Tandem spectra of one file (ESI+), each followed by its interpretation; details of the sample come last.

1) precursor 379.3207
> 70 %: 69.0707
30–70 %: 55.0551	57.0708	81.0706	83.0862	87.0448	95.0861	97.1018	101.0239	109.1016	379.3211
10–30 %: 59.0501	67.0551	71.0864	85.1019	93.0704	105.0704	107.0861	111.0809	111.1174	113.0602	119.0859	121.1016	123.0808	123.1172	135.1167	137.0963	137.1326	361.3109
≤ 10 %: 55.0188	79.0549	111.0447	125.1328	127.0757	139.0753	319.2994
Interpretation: Ion formula C24H43O3+; adduct and structure open. Confidence 0.99. Energy setting: 27.5.
Annotated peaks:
- 379.3211 C24H43O3+ (precursor)
- 361.3109 C24H41O2+ (H2O lost)
- 319.2994 C22H39O+ (C2H4O2 lost)
- 139.0753 C8H11O2+
- 137.1326 C10H17+
- 137.0963 C9H13O+
- 135.1167 C10H15+
- 127.0757 C7H11O2+
- 125.1328 C9H17+
- 123.1172 C9H15+
- 123.0808 C8H11O+
- 121.1016 C9H13+
- 119.0859 C9H11+
- 113.0602 C6H9O2+
- 111.1174 C8H15+
- 111.0809 C7H11O+
- 111.0447 C6H7O2+
- 109.1016 C8H13+
- 107.0861 C8H11+
- 105.0704 C8H9+
- 101.0239 C4H5O3+
- 97.1018 C7H13+
- 95.0861 C7H11+
- 93.0704 C7H9+
- 87.0448 C4H7O2+
- 85.1019 C6H13+
- 83.0862 C6H11+
- 81.0706 C6H9+
- 79.0549 C6H7+
- 71.0864 C5H11+
- 69.0707 C5H9+
- 67.0551 C5H7+
- 59.0501 C3H7O+
- 57.0708 C4H9+
- 55.0551 C4H7+
- 55.0188 C3H3O+

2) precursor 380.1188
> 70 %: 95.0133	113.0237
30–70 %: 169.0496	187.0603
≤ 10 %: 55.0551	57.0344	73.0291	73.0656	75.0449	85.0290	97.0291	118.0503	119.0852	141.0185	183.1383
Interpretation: Ion formula C14H22NO11+; adduct and structure open. Likely class: Organooxygen compounds. Confidence 1.00. Energy setting: 27.5.
Annotated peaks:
- 187.0603 C8H11O5+ (C6H11NO6 lost)
- 169.0496 C8H9O4+
- 141.0185 C6H5O4+
- 113.0237 C5H5O3+
- 95.0133 C5H3O2+
- 85.0290 C4H5O2+
- 75.0449 C3H7O2+
- 73.0656 C4H9O+
- 57.0344 C3H5O+

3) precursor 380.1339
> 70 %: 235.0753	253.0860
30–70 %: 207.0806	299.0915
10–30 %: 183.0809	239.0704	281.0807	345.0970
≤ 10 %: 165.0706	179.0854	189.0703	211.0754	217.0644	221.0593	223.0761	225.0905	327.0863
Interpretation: Ion C18H22NO8+, likely [M+NH4]+ of C18H18O8; structure open. Confidence 0.94. Energy setting: 27.5.
Annotated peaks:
- 345.0970 C18H17O7+ (H2O + NH3 lost)
- 299.0915 C17H15O5+ (CH7NO3 lost)
- 281.0807 C17H13O4+ (CH9NO4 lost)
- 253.0860 C16H13O3+ (C2H9NO5 lost)
- 239.0704 C15H11O3+ (C3H11NO5 lost)
- 235.0753 C16H11O2+ (C2H11NO6 lost)
- 223.0761 C15H11O2+ (C3H11NO6 lost)
- 221.0593 C15H9O2+ (C3H13NO6 lost)
- 217.0644 C16H9O+ (C2H13NO7 lost)
- 211.0754 C14H11O2+ (C4H11NO6 lost)
- 207.0806 C15H11O+ (C3H11NO7 lost)
- 183.0809 C13H11O+ (C5H11NO7 lost)
- 179.0854 C14H11+

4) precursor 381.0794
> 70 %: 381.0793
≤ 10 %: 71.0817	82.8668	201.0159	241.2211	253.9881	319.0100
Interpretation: Unknown. Energy setting: 27.5.

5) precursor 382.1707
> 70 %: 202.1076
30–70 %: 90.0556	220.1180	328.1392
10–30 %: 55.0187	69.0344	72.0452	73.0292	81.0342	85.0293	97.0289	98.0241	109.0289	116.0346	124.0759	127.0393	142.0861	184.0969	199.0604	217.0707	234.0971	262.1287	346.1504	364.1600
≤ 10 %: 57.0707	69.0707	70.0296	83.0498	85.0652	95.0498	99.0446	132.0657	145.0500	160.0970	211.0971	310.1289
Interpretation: Ion C15H28NO10+, likely [M+H]+ of C15H27NO10; structure open. Confidence 0.99. Energy setting: 27.5.
Annotated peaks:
- 364.1600 C15H26NO9+ (H2O lost)
- 346.1504 C15H24NO8+ (2 H2O lost)
- 328.1392 C15H22NO7+ (3 H2O lost)
- 310.1289 C15H20NO6+ (H8O4 lost)
- 262.1287 C11H20NO6+ (C4H8O4 lost)
- 234.0971 C9H16NO6+ (C6H12O4 lost)
- 220.1180 C9H18NO5+ (C6H10O5 lost)
- 217.0707 C9H13O6+ (C6H15NO4 lost)
- 202.1076 C9H16NO4+ (C6H12O6 lost)
- 199.0604 C9H11O5+ (C6H17NO5 lost)
- 184.0969 C9H14NO3+ (C6H14O7 lost)
- 160.0970 C7H14NO3+
- 145.0500 C6H9O4+
- 142.0861 C7H12NO2+
- 132.0657 C5H10NO3+
- 127.0393 C6H7O3+
- 124.0759 C7H10NO+
- 116.0346 C4H6NO3+
- 109.0289 C6H5O2+
- 99.0446 C5H7O2+
- 98.0241 C4H4NO2+
- 97.0289 C5H5O2+
- 95.0498 C6H7O+
- 90.0556 C3H8NO2+
- 85.0652 C5H9O+
- 85.0293 C4H5O2+
- 83.0498 C5H7O+
- 81.0342 C5H5O+
- 73.0292 C3H5O2+
- 72.0452 C3H6NO+
- 70.0296 C3H4NO+
- 69.0707 C5H9+
- 69.0344 C4H5O+
- 57.0707 C4H9+
- 55.0187 C3H3O+

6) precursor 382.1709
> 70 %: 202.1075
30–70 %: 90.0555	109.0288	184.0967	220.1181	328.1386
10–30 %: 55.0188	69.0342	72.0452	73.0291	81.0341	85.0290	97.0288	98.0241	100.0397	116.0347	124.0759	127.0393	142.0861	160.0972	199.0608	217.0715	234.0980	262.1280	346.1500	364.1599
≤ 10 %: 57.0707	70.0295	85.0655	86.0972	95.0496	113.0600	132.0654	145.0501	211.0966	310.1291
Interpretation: Ion C15H28NO10+, likely [M+H]+ of C15H27NO10; structure open. Confidence 0.99. Energy setting: 27.5.
Annotated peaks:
- 364.1599 C15H26NO9+ (H2O lost)
- 346.1500 C15H24NO8+ (2 H2O lost)
- 310.1291 C15H20NO6+ (H8O4 lost)
- 234.0980 C9H16NO6+ (C6H12O4 lost)
- 220.1181 C9H18NO5+ (C6H10O5 lost)
- 217.0715 C9H13O6+ (C6H15NO4 lost)
- 202.1075 C9H16NO4+ (C6H12O6 lost)
- 199.0608 C9H11O5+ (C6H17NO5 lost)
- 184.0967 C9H14NO3+ (C6H14O7 lost)
- 160.0972 C7H14NO3+
- 145.0501 C6H9O4+
- 142.0861 C7H12NO2+
- 132.0654 C5H10NO3+
- 127.0393 C6H7O3+
- 124.0759 C7H10NO+
- 116.0347 C4H6NO3+
- 113.0600 C6H9O2+
- 109.0288 C6H5O2+
- 100.0397 C4H6NO2+
- 98.0241 C4H4NO2+
- 97.0288 C5H5O2+
- 95.0496 C6H7O+
- 90.0555 C3H8NO2+
- 86.0972 C5H12N+
- 85.0655 C5H9O+
- 85.0290 C4H5O2+
- 81.0341 C5H5O+
- 73.0291 C3H5O2+
- 72.0452 C3H6NO+
- 70.0295 C3H4NO+
- 69.0342 C4H5O+
- 57.0707 C4H9+
- 55.0188 C3H3O+

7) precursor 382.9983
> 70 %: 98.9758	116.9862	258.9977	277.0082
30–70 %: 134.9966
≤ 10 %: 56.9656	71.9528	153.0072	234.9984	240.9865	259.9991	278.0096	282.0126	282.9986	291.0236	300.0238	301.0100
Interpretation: No confident match or formula. Energy setting: 27.5.

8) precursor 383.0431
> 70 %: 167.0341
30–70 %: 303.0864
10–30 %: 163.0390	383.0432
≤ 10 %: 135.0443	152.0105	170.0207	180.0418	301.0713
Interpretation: Tentative composition C16H15O9S+. Confidence 0.64. Energy setting: 27.5.
Annotated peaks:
- 383.0432 C16H15O9S+ (precursor)
- 303.0864 C16H15O6+ (SO3 lost)
- 167.0341 C8H7O4+
- 163.0390 C9H7O3+

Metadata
Organism listed for the study: Syzygium hancei
Acquired on: Q Exactive
Title: Reference metabolome of Syzygium hancei, several tissues, redundant spectra removed
